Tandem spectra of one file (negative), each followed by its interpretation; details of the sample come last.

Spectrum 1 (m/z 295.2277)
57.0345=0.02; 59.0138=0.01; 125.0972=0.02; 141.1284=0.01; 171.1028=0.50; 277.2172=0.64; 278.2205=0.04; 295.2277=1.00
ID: Composition C18H31O3-; not identified further. Likely class: Fatty Acyls. Energy setting: 27.5.
Assigned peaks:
171.1028 = C9H15O3-
277.2172 = C18H29O2- (H2O lost)
295.2277 = C18H31O3- precursor

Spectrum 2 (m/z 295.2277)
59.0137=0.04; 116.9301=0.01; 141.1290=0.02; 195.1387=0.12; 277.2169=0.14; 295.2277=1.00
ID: Composition C18H31O3-; not identified further. Likely class: Fatty Acyls. Energy setting: 27.5.
Assigned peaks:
59.0137 = C2H3O2-
141.1290 = C9H17O-
195.1387 = C12H19O2-
277.2169 = C18H29O2- (H2O lost)
295.2277 = C18H31O3- precursor

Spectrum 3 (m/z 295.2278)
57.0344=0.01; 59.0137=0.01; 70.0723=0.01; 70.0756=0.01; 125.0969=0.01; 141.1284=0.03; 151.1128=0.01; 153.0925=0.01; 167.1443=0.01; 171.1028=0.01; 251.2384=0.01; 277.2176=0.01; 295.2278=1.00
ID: Composition C18H31O3-; not identified further. Likely class: Fatty Acyls. Energy setting: 27.5.
Assigned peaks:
57.0344 = C3H5O-
59.0137 = C2H3O2-
125.0969 = C8H13O-
141.1284 = C9H17O-
151.1128 = C10H15O-
153.0925 = C9H13O2-
167.1443 = C11H19O-
171.1028 = C9H15O3-
251.2384 = C17H31O- (CO2 lost)
277.2176 = C18H29O2- (H2O lost)
295.2278 = C18H31O3- precursor

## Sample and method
Study organism: Sagittaria trifolia
Acquired on: Q Exactive
Title: Reference metabolome of Sagittaria trifolia, several tissues, redundant spectra removed
